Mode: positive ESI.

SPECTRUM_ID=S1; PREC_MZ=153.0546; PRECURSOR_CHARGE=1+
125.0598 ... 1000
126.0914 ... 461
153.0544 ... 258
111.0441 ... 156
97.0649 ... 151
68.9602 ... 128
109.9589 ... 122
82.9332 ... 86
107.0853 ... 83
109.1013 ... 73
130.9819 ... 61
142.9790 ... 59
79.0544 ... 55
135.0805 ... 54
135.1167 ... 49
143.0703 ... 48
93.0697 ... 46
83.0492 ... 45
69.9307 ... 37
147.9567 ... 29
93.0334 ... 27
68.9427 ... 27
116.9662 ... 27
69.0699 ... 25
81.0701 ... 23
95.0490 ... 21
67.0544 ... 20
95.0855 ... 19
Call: Ion formula C8H9O3+; adduct and structure open.
Assigned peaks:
  m/z 153.0544 precursor
  m/z 125.0598 C7H9O2+ (loss of CO)
  m/z 111.0441 C6H7O2+ (loss of C2H2O)
  m/z 97.0649 C6H9O+ (loss of C2O2)
  m/z 83.0492 C5H7O+ (loss of C3H2O2)
  m/z 79.0544 C6H7+ (loss of C2H2O3)
Chance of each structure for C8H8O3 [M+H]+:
  Vanillin, COc1cc(C=O)ccc1O (22%)
  1-methyl-8-oxabicyclo[3.2.1]oct-6-ene-2,4-dione, CC12C=CC(O1)C(=O)CC2=O (4%)
  4-methyl-5-(2-oxopropylidene)furan-2-one, CC(=O)C=C1OC(=O)C=C1C (3%)
  not listed (71%)

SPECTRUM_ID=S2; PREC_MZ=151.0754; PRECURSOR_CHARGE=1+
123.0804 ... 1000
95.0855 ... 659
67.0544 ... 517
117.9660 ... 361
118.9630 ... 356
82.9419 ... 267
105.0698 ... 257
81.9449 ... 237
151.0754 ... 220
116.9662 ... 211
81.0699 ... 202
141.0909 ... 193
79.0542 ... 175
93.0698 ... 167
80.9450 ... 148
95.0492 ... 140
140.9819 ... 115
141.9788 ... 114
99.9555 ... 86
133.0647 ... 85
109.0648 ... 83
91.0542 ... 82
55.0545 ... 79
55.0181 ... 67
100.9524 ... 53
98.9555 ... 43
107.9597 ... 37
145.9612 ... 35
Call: Ion formula C9H11O2+; adduct and structure open.
Assigned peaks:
  m/z 151.0754 precursor
  m/z 133.0647 C9H9O+ (loss of H2O)
  m/z 123.0804 C8H11O+ (loss of CO)
  m/z 109.0648 C7H9O+ (loss of C2H2O)
  m/z 105.0698 C8H9+ (loss of CH2O2)
  m/z 95.0855 C7H11+ (loss of C2O2)
  m/z 95.0492 C6H7O+ (loss of C3H4O)
  m/z 93.0698 C7H9+ (loss of C2H2O2)
  m/z 91.0542 C7H7+ (loss of C2H4O2)
  m/z 81.0699 C6H9+ (loss of C3H2O2)
  m/z 79.0542 C6H7+ (loss of C3H4O2)
  m/z 67.0544 C5H7+ (loss of C4H4O2)
  m/z 55.0545 C4H7+ (loss of C5H4O2)
  m/z 55.0181 C3H3O+ (loss of C6H8O)
Chance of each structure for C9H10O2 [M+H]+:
  2-(furan-3-ylmethylidene)butanal, CCC(C=O)=Cc1ccoc1 (7%)
  2-Ethyl-4-(2-furanyl)-2-propenal, CCC(C=O)=Cc1ccco1 (6%)
  not listed (87%)

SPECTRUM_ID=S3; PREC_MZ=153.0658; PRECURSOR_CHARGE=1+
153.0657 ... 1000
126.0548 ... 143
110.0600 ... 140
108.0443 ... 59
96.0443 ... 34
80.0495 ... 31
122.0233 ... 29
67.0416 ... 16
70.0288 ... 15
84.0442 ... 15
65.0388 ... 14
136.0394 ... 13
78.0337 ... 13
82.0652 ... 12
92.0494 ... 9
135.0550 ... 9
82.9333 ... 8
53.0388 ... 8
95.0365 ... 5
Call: C7H8N2O2, seen as [M+H]+; assigned to N1-Methyl-2-pyridone-5-carboxamide, Cn1cc(C(N)=O)ccc1=O. Class: Pyridines and derivatives.
Assigned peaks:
  m/z 153.0657 precursor
  m/z 136.0394 C7H6NO2+ (loss of NH3)
  m/z 135.0550 C7H7N2O+ (loss of H2O)
  m/z 126.0548 C6H8NO2+ (loss of HCN)
  m/z 122.0233 C6H4NO2+ (loss of CH5N)
  m/z 110.0600 C6H8NO+ (loss of HNCO)
  m/z 108.0443 C6H6NO+ (loss of CH3NO)
  m/z 96.0443 C5H6NO+ (loss of C2H3NO)
  m/z 92.0494 C6H6N+ (loss of CH3NO2)
  m/z 84.0442 C4H6NO+ (loss of C3H3NO)
  m/z 82.0652 C5H8N+ (loss of C2HNO2)
  m/z 80.0495 C5H6N+ (loss of C2H3NO2)
  m/z 78.0337 C5H4N+ (loss of C2H5NO2)
  m/z 70.0288 C3H4NO+ (loss of C4H5NO)
  m/z 65.0388 C5H5+ (loss of C2H4N2O2)
  m/z 53.0388 C4H5+ (loss of C3H4N2O2)
Chance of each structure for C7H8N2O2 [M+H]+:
  N1-Methyl-2-pyridone-5-carboxamide, Cn1cc(C(N)=O)ccc1=O (96%)
  not listed (4%)
